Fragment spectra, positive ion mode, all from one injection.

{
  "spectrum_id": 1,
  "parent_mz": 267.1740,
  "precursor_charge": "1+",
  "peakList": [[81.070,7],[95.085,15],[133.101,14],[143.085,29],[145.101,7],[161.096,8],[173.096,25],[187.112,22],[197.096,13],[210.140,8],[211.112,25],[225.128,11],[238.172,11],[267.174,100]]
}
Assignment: Composition C19H23O+; not identified further. RT = 197 s.
Peaks:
- m/z 267.174 C19H23O+ precursor
- m/z 238.172 C18H22+•
- m/z 225.128 C16H17O+ loss of C3H6
- m/z 211.112 C15H15O+ loss of C4H8
- m/z 210.140 C16H18+•
- m/z 197.096 C14H13O+ loss of C5H10
- m/z 187.112 C13H15O+ loss of C6H8
- m/z 173.096 C12H13O+ loss of C7H10
- m/z 161.096 C11H13O+ loss of C8H10
- m/z 145.101 C11H13+ loss of C8H10O
- m/z 143.085 C11H11+ loss of C8H12O
- m/z 133.101 C10H13+ loss of C9H10O
- m/z 95.085 C7H11+ loss of C12H12O
- m/z 81.070 C6H9+ loss of C13H14O

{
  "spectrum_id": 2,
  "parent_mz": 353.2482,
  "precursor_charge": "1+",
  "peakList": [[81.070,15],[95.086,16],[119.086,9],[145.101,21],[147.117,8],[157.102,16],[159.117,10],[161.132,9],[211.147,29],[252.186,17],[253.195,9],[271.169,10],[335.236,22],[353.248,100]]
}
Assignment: Best ion formula, uncertain: C24H33O2+. May be an in-source fragment. RT = 217 s.
Peaks:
- m/z 353.248 C24H33O2+ precursor
- m/z 335.236 C24H31O+ loss of H2O
- m/z 271.169 C18H23O2+ loss of C6H10
- m/z 253.195 C19H25+ loss of C5H8O2
- m/z 252.186 C19H24+•
- m/z 211.147 C16H19+ loss of C8H14O2
- m/z 161.132 C12H17+ loss of C12H16O2
- m/z 159.117 C12H15+ loss of C12H18O2
- m/z 157.102 C12H13+ loss of C12H20O2
- m/z 147.117 C11H15+
- m/z 145.101 C11H13+
- m/z 119.086 C9H11+
- m/z 95.086 C7H11+
- m/z 81.070 C6H9+

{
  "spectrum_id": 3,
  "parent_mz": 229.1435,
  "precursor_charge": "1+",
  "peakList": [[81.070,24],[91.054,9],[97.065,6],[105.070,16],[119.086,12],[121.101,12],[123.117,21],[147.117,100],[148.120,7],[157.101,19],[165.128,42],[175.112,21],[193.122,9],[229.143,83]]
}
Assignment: Lipid FA 12:2;O2 (C12H20O4, [M+H]+), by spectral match. RT = 202 s.
Peaks:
- m/z 229.143 C12H21O4+ precursor
- m/z 193.122 C12H17O2+ loss of 2 H2O
- m/z 175.112 C12H15O+ loss of 3 H2O
- m/z 165.128 C11H17O+ loss of CH2O2 + H2O
- m/z 157.101 C12H13+ loss of H8O4
- m/z 147.117 C11H15+ loss of CH6O4
- m/z 123.117 C9H15+ loss of C3H6O4
- m/z 121.101 C9H13+ loss of C3H8O4
- m/z 119.086 C9H11+ loss of C3H10O4
- m/z 105.070 C8H9+ loss of C4H12O4
- m/z 97.065 C6H9O+ loss of C6H12O3
- m/z 91.054 C7H7+ loss of C5H14O4
- m/z 81.070 C6H9+ loss of C6H12O4

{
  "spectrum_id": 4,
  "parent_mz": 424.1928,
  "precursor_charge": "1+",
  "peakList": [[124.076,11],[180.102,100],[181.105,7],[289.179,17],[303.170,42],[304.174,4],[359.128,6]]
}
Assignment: Unassigned. RT = 194 s

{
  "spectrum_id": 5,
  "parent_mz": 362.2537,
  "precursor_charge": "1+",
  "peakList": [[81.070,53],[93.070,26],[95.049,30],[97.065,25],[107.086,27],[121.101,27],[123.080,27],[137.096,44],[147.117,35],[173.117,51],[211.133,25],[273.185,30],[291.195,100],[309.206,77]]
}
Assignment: Composition C18H36NO6+; not identified further. RT = 208 s.
Peaks:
- m/z 309.206 C18H29O4+ loss of 2 H2O + NH3
- m/z 291.195 C18H27O3+ loss of H9NO3
- m/z 273.185 C18H25O2+ loss of H11NO4
- m/z 173.117 C9H17O3+ loss of C9H19NO3
- m/z 147.117 C11H15+
- m/z 137.096 C9H13O+
- m/z 123.080 C8H11O+
- m/z 121.101 C9H13+
- m/z 107.086 C8H11+
- m/z 97.065 C6H9O+
- m/z 95.049 C6H7O+
- m/z 93.070 C7H9+
- m/z 81.070 C6H9+

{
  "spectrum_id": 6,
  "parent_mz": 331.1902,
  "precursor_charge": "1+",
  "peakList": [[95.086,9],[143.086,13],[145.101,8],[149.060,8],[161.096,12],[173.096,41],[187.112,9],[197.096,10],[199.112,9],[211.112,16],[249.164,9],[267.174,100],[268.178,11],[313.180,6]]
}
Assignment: Composition C20H27O4+; not identified further. RT = 198 s.
Peaks:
- m/z 313.180 C20H25O3+ loss of H2O
- m/z 267.174 C19H23O+ loss of CH2O2 + H2O
- m/z 249.164 C19H21+ loss of CH6O4
- m/z 211.112 C15H15O+ loss of C5H12O3
- m/z 199.112 C14H15O+ loss of C6H12O3
- m/z 197.096 C14H13O+ loss of C6H14O3
- m/z 187.112 C13H15O+ loss of C7H12O3
- m/z 173.096 C12H13O+ loss of C8H14O3
- m/z 161.096 C11H13O+ loss of C9H14O3
- m/z 149.060 C9H9O2+ loss of C11H18O2
- m/z 145.101 C11H13+ loss of C9H14O4
- m/z 143.086 C11H11+ loss of C9H16O4
- m/z 95.086 C7H11+

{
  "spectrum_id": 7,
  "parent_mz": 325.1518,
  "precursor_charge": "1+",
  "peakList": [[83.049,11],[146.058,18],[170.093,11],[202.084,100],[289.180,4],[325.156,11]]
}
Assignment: Composition C17H22N2NaO3+; not identified further. This ion alone may not settle the call. RT = 192 s.
Peaks:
- m/z 202.084 C10H13NNaO2+ loss of C7H9NO
- m/z 146.058 C7H9NNaO+ loss of C10H13NO2
- m/z 83.049 C5H7O+

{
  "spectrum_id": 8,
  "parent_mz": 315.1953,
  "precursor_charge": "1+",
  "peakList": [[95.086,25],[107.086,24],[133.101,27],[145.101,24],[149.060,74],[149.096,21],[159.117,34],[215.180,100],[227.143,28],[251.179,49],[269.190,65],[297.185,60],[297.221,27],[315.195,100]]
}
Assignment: Composition C20H27O3+; not identified further. RT = 209 s.
Peaks:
- m/z 315.195 C20H27O3+ precursor
- m/z 297.185 C20H25O2+ loss of H2O
- m/z 269.190 C19H25O+ loss of CH2O2
- m/z 251.179 C19H23+ loss of CH2O2 + H2O
- m/z 227.143 C16H19O+ loss of C4H8O2
- m/z 215.180 C16H23+ loss of C4H4O3
- m/z 159.117 C12H15+ loss of C8H12O3
- m/z 149.096 C10H13O+ loss of C10H14O2
- m/z 149.060 C9H9O2+ loss of C11H18O
- m/z 145.101 C11H13+ loss of C9H14O3
- m/z 133.101 C10H13+ loss of C10H14O3
- m/z 107.086 C8H11+
- m/z 95.086 C7H11+

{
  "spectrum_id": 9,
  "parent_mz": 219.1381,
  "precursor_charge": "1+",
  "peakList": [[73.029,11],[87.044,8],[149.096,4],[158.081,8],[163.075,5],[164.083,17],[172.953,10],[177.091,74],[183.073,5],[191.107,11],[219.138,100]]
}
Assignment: Composition C14H19O2+; not identified further. RT = 194 s.
Peaks:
- m/z 219.138 C14H19O2+ precursor
- m/z 191.107 C12H15O2+ loss of C2H4
- m/z 177.091 C11H13O2+ loss of C3H6
- m/z 164.083 C10H12O2+•
- m/z 163.075 C10H11O2+ loss of C4H8
- m/z 149.096 C10H13O+ loss of C4H6O
- m/z 87.044 C4H7O2+ loss of C10H12
- m/z 73.029 C3H5O2+ loss of C11H14
Candidates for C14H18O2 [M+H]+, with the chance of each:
- 2,2,7,7-tetramethyl-3,6-dihydrofuro[3,2-g][1]benzofuran, CC1(C)Cc2ccc3c(c2O1)OC(C)(C)C3 23%
- 2,2-dimethyl-7-(2-methylprop-2-enoxy)-3H-1-benzofuran, C=C(C)COc1cccc2c1OC(C)(C)C2 17%
- not listed 60%

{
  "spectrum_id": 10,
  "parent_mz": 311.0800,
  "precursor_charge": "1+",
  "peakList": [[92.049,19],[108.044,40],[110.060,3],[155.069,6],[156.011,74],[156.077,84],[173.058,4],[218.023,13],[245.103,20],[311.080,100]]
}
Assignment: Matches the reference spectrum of Sulfadimethoxine. Formula C12H14N4O4S, ion [M+H]+, structure COc1cc(NS(=O)(=O)c2ccc(N)cc2)nc(OC)n1. The isomer Sulfadoxine (COc1ncnc(NS(=O)(=O)c2ccc(N)cc2)c1OC) fits about as well. RT = 215 s.
Peaks:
- m/z 311.080 C12H15N4O4S+ precursor
- m/z 245.103 C12H13N4O2+ loss of H2O2S
- m/z 218.023 C6H8N3O4S+ loss of C6H7N
- m/z 156.077 C6H10N3O2+ loss of C6H5NO2S
- m/z 156.011 C6H6NO2S+ loss of C6H9N3O2
- m/z 110.060 C6H8NO+
- m/z 108.044 C6H6NO+
- m/z 92.049 C6H6N+

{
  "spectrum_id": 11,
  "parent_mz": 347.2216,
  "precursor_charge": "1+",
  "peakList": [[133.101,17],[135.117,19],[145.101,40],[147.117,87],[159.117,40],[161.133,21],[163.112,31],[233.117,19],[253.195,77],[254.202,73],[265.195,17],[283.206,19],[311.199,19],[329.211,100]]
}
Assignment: Composition C21H31O4+; not identified further. RT = 214 s.
Peaks:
- m/z 329.211 C21H29O3+ loss of H2O
- m/z 311.199 C21H27O2+ loss of 2 H2O
- m/z 283.206 C20H27O+ loss of CH2O2 + H2O
- m/z 265.195 C20H25+ loss of CH6O4
- m/z 254.202 C19H26+•
- m/z 253.195 C19H25+ loss of C2H6O4
- m/z 233.117 C14H17O3+ loss of C7H14O
- m/z 163.112 C11H15O+ loss of C10H16O3
- m/z 161.133 C12H17+ loss of C9H14O4
- m/z 159.117 C12H15+ loss of C9H16O4
- m/z 147.117 C11H15+
- m/z 145.101 C11H13+
- m/z 135.117 C10H15+
- m/z 133.101 C10H13+

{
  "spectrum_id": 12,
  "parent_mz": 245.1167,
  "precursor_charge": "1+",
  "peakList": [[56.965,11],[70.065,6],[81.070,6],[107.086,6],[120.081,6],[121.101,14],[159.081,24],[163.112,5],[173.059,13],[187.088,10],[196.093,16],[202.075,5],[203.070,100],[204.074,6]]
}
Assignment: Composition C15H17O3+; not identified further. RT = 220 s.
Peaks:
- m/z 203.070 C12H11O3+ loss of C3H6
- m/z 173.059 C11H9O2+ loss of C4H8O
- m/z 163.112 C11H15O+ loss of C4H2O2
- m/z 159.081 C11H11O+ loss of C4H6O2
- m/z 121.101 C9H13+ loss of C6H4O3
- m/z 107.086 C8H11+ loss of C7H6O3
- m/z 81.070 C6H9+ loss of C9H8O3

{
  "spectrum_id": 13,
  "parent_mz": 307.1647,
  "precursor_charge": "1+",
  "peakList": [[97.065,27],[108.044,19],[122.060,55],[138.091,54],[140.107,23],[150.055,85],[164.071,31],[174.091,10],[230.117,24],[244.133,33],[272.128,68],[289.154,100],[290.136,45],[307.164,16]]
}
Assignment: Composition C16H23N2O4+; not identified further. RT = 210 s.
Peaks:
- m/z 307.164 C16H23N2O4+ precursor
- m/z 289.154 C16H21N2O3+ loss of H2O
- m/z 272.128 C16H18NO3+ loss of H2O + NH3
- m/z 244.133 C15H18NO2+ loss of CH5NO2
- m/z 230.117 C14H16NO2+ loss of C2H7NO2
- m/z 174.091 C11H12NO+ loss of C5H11NO3
- m/z 164.071 C9H10NO2+ loss of C7H13NO2
- m/z 150.055 C8H8NO2+ loss of C8H15NO2
- m/z 140.107 C8H14NO+ loss of C8H9NO3
- m/z 138.091 C8H12NO+ loss of C8H11NO3
- m/z 122.060 C7H8NO+ loss of C9H15NO3
- m/z 108.044 C6H6NO+ loss of C10H17NO3
- m/z 97.065 C6H9O+

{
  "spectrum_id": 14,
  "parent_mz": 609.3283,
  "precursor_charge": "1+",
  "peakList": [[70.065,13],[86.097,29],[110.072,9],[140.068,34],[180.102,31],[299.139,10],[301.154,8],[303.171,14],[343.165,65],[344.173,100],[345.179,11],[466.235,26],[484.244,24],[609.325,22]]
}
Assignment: Composition C33H45N4O7+; not identified further. RT = 211 s.
Peaks:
- m/z 609.325 C33H45N4O7+ precursor
- m/z 484.244 C26H34N3O6+ loss of C7H11NO
- m/z 344.173 C19H24N2O4+•
- m/z 343.165 C19H23N2O4+
- m/z 303.171 C17H23N2O3+
- m/z 301.154 C17H21N2O3+
- m/z 299.139 C17H19N2O3+
- m/z 180.102 C10H14NO2+
- m/z 140.068 C5H8N4O+•
- m/z 110.072 C5H8N3+
- m/z 86.097 C5H12N+
- m/z 70.065 C4H8N+

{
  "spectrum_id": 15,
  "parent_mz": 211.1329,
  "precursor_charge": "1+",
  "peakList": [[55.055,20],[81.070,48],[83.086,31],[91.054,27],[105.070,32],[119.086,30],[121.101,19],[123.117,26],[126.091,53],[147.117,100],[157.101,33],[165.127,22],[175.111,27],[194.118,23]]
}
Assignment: Composition C12H19O3+; not identified further. RT = 202 s.
Peaks:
- m/z 175.111 C12H15O+ loss of 2 H2O
- m/z 165.127 C11H17O+ loss of CH2O2
- m/z 157.101 C12H13+ loss of 3 H2O
- m/z 147.117 C11H15+ loss of CH2O2 + H2O
- m/z 123.117 C9H15+ loss of C3H4O3
- m/z 121.101 C9H13+ loss of C3H6O3
- m/z 119.086 C9H11+ loss of C3H8O3
- m/z 105.070 C8H9+ loss of C4H10O3
- m/z 91.054 C7H7+ loss of C5H12O3
- m/z 83.086 C6H11+ loss of C6H8O3
- m/z 81.070 C6H9+ loss of C6H10O3
- m/z 55.055 C4H7+ loss of C8H12O3

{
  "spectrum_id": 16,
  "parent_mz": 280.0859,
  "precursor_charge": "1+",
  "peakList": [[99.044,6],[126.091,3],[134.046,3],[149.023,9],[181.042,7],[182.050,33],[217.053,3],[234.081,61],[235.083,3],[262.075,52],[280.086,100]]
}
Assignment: Ion C11H14N5O2S+, likely [M+H]+ of C11H13N5O2S; structure open. RT = 191 s.
Peaks:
- m/z 280.086 C11H14N5O2S+ precursor
- m/z 262.075 C11H12N5OS+ loss of H2O
- m/z 234.081 C10H12N5S+ loss of CH2O2
- m/z 217.053 C10H9N4S+ loss of CH5NO2
- m/z 182.050 C6H8N5S+ loss of C5H6O2
- m/z 181.042 C6H7N5S+•
- m/z 134.046 C5H4N5+ loss of C6H10O2S
- m/z 126.091 C7H12NO+ loss of C4H2N4OS
- m/z 99.044 C5H7O2+ loss of C6H7N5S
Candidates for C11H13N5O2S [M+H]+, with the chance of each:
- CSc1nc(NCC=C(C)C(=O)O)c2[nH]cnc2n1 (in silico) 22%
- not listed 78%

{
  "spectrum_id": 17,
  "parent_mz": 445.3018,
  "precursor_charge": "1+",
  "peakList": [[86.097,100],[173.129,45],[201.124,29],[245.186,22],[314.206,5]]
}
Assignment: Ion C21H41N4O6+, likely [M+H]+ of C21H40N4O6; structure open. RT = 197 s.
Peaks:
- m/z 314.206 C15H28N3O4+ loss of C6H13NO2
- m/z 245.186 C12H25N2O3+
- m/z 201.124 C9H17N2O3+
- m/z 173.129 C8H17N2O2+
- m/z 86.097 C5H12N+

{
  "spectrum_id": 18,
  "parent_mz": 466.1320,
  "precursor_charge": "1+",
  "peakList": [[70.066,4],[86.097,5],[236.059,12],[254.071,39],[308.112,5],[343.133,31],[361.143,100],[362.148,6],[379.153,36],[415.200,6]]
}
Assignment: No annotation. RT = 199 s

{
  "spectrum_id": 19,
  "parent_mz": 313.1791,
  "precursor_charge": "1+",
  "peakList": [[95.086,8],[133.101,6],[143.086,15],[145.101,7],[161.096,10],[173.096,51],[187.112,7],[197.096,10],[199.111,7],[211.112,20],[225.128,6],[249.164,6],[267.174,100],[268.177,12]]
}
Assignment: Composition C20H25O3+; not identified further. RT = 199 s.
Peaks:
- m/z 267.174 C19H23O+ loss of CH2O2
- m/z 249.164 C19H21+ loss of CH2O2 + H2O
- m/z 225.128 C16H17O+ loss of C4H8O2
- m/z 211.112 C15H15O+ loss of C5H10O2
- m/z 199.111 C14H15O+ loss of C6H10O2
- m/z 197.096 C14H13O+ loss of C6H12O2
- m/z 187.112 C13H15O+ loss of C7H10O2
- m/z 173.096 C12H13O+ loss of C8H12O2
- m/z 161.096 C11H13O+ loss of C9H12O2
- m/z 145.101 C11H13+ loss of C9H12O3
- m/z 143.086 C11H11+ loss of C9H14O3
- m/z 133.101 C10H13+ loss of C10H12O3
- m/z 95.086 C7H11+

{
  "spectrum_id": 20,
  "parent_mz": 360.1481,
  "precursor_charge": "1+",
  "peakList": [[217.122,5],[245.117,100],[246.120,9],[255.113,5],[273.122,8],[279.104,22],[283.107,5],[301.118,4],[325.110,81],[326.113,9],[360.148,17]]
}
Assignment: Ion C16H26NO6S+, likely [M+NH4]+ of C16H22O6S; structure open. RT = 204 s.
Peaks:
- m/z 360.148 C16H26NO6S+ precursor
- m/z 325.110 C16H21O5S+ loss of H2O + NH3
- m/z 279.104 C15H19O3S+ loss of CH7NO3
- m/z 245.117 C15H17O3+ loss of CH9NO3S
- m/z 217.122 C14H17O2+ loss of C2H9NO4S
Candidates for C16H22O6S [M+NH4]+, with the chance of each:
- C=C1CC(O)C2C(CS(=O)OC)C(=O)OC2C2C(C)C(=O)CC12 15%
- CC1CC2OC(=O)C(CS(C)(=O)=O)C2C(O)C2(C)C(=O)C=CC12 7%
- C=C1CC(O)C2C(CS(C)(=O)=O)C(=O)OC2C2C(C)C(=O)CC12 7%
- not listed 71%

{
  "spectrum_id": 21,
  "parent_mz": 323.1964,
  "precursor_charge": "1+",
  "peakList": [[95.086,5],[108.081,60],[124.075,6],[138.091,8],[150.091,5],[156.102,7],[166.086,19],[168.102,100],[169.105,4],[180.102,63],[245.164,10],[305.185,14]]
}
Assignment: Best ion formula, uncertain: C17H27N2O4+. RT = 203 s.
Peaks:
- m/z 305.185 C17H25N2O3+ loss of H2O
- m/z 245.164 C15H21N2O+ loss of C2H6O3
- m/z 180.102 C10H14NO2+ loss of C7H13NO2
- m/z 168.102 C9H14NO2+ loss of C8H13NO2
- m/z 166.086 C9H12NO2+ loss of C8H15NO2
- m/z 156.102 C8H14NO2+ loss of C9H13NO2
- m/z 150.091 C9H12NO+ loss of C8H15NO3
- m/z 138.091 C8H12NO+ loss of C9H15NO3
- m/z 124.075 C7H10NO+ loss of C10H17NO3
- m/z 108.081 C7H10N+
- m/z 95.086 C7H11+

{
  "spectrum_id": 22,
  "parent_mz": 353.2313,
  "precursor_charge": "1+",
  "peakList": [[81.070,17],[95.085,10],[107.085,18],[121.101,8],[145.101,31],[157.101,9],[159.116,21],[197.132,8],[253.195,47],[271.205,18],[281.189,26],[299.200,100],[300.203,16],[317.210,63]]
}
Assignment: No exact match. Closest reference: 1beta-Hydroxycholic acid, CC(CCC(=O)O)C1CCC2C3C(O)CC4CC(O)CC(O)C4(C)C3CC(O)C12C ([M+H-H2O]+ 407.2792), shifted by -54.0470 (-C4H6). That gives C20H33O5+. The formula is firmer than the structure. RT = 211 s.
Peaks:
- m/z 317.210 C20H29O3+ loss of 2 H2O
- m/z 299.200 C20H27O2+ loss of 3 H2O
- m/z 281.189 C20H25O+ loss of H8O4
- m/z 271.205 C19H27O+ loss of CH6O4
- m/z 253.195 C19H25+ loss of CH8O5
- m/z 159.116 C12H15+ loss of C8H18O5
- m/z 157.101 C12H13+ loss of C8H20O5
- m/z 145.101 C11H13+
- m/z 121.101 C9H13+
- m/z 107.085 C8H11+
- m/z 81.070 C6H9+

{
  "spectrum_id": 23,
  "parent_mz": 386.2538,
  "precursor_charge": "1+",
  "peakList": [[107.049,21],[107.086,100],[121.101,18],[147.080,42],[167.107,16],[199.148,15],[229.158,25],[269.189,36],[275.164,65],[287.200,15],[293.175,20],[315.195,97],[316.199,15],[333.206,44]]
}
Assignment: Ion C20H36NO6+, likely [M+NH4]+ of C20H32O6; structure open. RT = 223 s.
Peaks:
- m/z 333.206 C20H29O4+ loss of 2 H2O + NH3
- m/z 315.195 C20H27O3+ loss of H9NO3
- m/z 293.175 C17H25O4+ loss of C3H11NO2
- m/z 287.200 C19H27O2+ loss of CH9NO4
- m/z 275.164 C17H23O3+ loss of C3H13NO3
- m/z 269.189 C19H25O+ loss of CH11NO5
- m/z 199.148 C15H19+ loss of C5H17NO6
- m/z 167.107 C10H15O2+
- m/z 147.080 C10H11O+
- m/z 121.101 C9H13+
- m/z 107.086 C8H11+
- m/z 107.049 C7H7O+

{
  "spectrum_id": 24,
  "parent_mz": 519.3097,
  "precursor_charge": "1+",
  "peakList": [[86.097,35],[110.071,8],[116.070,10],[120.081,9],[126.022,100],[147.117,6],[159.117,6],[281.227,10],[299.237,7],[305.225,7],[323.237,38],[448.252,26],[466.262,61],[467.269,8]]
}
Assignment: Ion C25H47N2O7S+, likely [M+NH4]+ of C25H43NO7S; structure open. RT = 205 s.
Peaks:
- m/z 466.262 C25H40NO5S+ loss of 2 H2O + NH3
- m/z 448.252 C25H38NO4S+ loss of H9NO3
- m/z 281.227 C21H29+
- m/z 159.117 C12H15+
- m/z 147.117 C11H15+
- m/z 126.022 C2H8NO3S+
- m/z 120.081 C8H10N+
- m/z 116.070 C5H10NO2+
- m/z 86.097 C5H12N+
Candidates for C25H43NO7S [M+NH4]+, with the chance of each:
- CC(CC(=O)NCCS(=O)(=O)O)C1CCC2C3C(O)C(O)C4CC(O)CCC4(C)C3CCC12C (in silico) 16%
- CC(CC(=O)NCCS(=O)(=O)O)C1CCC2C3C(O)CC4CC(O)CCC4(C)C3CC(O)C12C 13%
- not listed 71%

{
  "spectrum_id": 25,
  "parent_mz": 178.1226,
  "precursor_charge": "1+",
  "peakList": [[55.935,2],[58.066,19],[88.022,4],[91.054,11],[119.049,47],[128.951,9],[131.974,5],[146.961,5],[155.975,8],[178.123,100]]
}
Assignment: Composition C11H16NO+; not identified further. RT = 213 s.
Peaks:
- m/z 178.123 C11H16NO+ precursor
- m/z 119.049 C8H7O+ loss of C3H9N
- m/z 91.054 C7H7+ loss of C4H9NO
- m/z 58.066 C3H8N+ loss of C8H8O
Candidates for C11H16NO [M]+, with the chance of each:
- (2-formylphenyl)methyl-trimethylazanium, C[N+](C)(C)Cc1ccccc1C=O 28%
- trimethyl(phenacyl)azanium, C[N+](C)(C)CC(=O)c1ccccc1 17%
- (3-formylphenyl)methyl-trimethylazanium, C[N+](C)(C)Cc1cccc(C=O)c1 11%
- (4-formylphenyl)methyl-trimethylazanium, C[N+](C)(C)Cc1ccc(C=O)cc1 7%
- not listed 37%

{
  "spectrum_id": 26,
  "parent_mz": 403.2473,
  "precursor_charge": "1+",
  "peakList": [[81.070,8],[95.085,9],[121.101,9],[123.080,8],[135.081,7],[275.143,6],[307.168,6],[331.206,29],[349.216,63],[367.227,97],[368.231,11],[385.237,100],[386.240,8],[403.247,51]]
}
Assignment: Composition C24H35O5+; not identified further. RT = 219 s.
Peaks:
- m/z 403.247 C24H35O5+ precursor
- m/z 385.237 C24H33O4+ loss of H2O
- m/z 367.227 C24H31O3+ loss of 2 H2O
- m/z 349.216 C24H29O2+ loss of 3 H2O
- m/z 331.206 C24H27O+ loss of H8O4
- m/z 135.081 C9H11O+
- m/z 123.080 C8H11O+
- m/z 121.101 C9H13+
- m/z 95.085 C7H11+
- m/z 81.070 C6H9+

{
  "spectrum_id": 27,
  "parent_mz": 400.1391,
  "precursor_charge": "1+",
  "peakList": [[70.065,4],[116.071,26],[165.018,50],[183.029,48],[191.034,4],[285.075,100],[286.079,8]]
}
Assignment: Composition C21H22NO7+; not identified further. Class: Flavonoids. RT = 191 s.
Peaks:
- m/z 285.075 C16H13O5+ loss of C5H9NO2
- m/z 191.034 C10H7O4+
- m/z 183.029 C8H7O5+
- m/z 165.018 C8H5O4+
- m/z 116.071 C5H10NO2+
- m/z 70.065 C4H8N+

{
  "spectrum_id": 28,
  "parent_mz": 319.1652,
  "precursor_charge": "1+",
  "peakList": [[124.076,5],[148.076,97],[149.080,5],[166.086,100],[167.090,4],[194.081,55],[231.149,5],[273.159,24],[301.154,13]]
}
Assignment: Ion C17H23N2O4+, likely [M+H]+ of C17H22N2O4; structure open. RT = 210 s.
Peaks:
- m/z 301.154 C17H21N2O3+ loss of H2O
- m/z 273.159 C16H21N2O2+ loss of CH2O2
- m/z 231.149 C14H19N2O+ loss of C3H4O3
- m/z 194.081 C10H12NO3+ loss of C7H11NO
- m/z 166.086 C9H12NO2+ loss of C8H11NO2
- m/z 148.076 C9H10NO+ loss of C8H13NO3
- m/z 124.076 C7H10NO+ loss of C10H13NO3

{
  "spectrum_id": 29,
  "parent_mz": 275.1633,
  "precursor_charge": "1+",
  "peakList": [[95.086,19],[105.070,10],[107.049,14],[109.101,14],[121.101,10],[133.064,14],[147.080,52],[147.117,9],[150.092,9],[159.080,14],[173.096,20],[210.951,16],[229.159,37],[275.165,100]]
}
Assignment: Composition C17H23O3+; not identified further. RT = 222 s.
Peaks:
- m/z 275.165 C17H23O3+ precursor
- m/z 229.159 C16H21O+ loss of CH2O2
- m/z 173.096 C12H13O+ loss of C5H10O2
- m/z 159.080 C11H11O+ loss of C6H12O2
- m/z 147.117 C11H15+ loss of C6H8O3
- m/z 147.080 C10H11O+ loss of C7H12O2
- m/z 133.064 C9H9O+ loss of C8H14O2
- m/z 121.101 C9H13+ loss of C8H10O3
- m/z 109.101 C8H13+ loss of C9H10O3
- m/z 107.049 C7H7O+ loss of C10H16O2
- m/z 105.070 C8H9+ loss of C9H14O3
- m/z 95.086 C7H11+ loss of C10H12O3

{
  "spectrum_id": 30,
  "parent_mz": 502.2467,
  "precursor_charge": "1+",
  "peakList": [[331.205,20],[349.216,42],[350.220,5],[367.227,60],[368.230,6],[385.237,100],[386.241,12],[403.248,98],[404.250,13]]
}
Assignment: Not annotated. RT = 219 s

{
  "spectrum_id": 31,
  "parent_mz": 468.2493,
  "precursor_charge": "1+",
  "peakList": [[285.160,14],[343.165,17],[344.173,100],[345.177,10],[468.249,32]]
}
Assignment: Unknown. RT = 215 s

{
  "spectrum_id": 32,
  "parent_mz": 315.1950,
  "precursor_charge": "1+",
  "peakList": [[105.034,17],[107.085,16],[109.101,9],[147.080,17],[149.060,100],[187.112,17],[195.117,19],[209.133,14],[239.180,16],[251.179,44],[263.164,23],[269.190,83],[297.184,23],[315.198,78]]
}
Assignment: Unassigned. RT = 223 s

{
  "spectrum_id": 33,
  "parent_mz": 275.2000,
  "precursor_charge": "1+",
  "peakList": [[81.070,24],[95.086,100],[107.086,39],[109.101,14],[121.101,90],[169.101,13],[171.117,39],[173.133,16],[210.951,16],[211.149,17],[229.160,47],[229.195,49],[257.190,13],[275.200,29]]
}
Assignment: Composition C18H27O2+; not identified further. RT = 215 s.
Peaks:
- m/z 275.200 C18H27O2+ precursor
- m/z 257.190 C18H25O+ loss of H2O
- m/z 229.195 C17H25+ loss of CH2O2
- m/z 211.149 C16H19+ loss of C2H8O2
- m/z 173.133 C13H17+ loss of C5H10O2
- m/z 171.117 C13H15+ loss of C5H12O2
- m/z 121.101 C9H13+ loss of C9H14O2
- m/z 109.101 C8H13+ loss of C10H14O2
- m/z 107.086 C8H11+ loss of C10H16O2
- m/z 95.086 C7H11+ loss of C11H16O2
- m/z 81.070 C6H9+ loss of C12H18O2

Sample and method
Source: Mus musculus
Instrument: Q Exactive
Preparation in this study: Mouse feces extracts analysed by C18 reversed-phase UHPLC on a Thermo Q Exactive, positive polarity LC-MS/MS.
This injection: material: feces; medium: high-fat diet; genotype: Fpr1 knockout
Title: SEED - Fpr1
Tags: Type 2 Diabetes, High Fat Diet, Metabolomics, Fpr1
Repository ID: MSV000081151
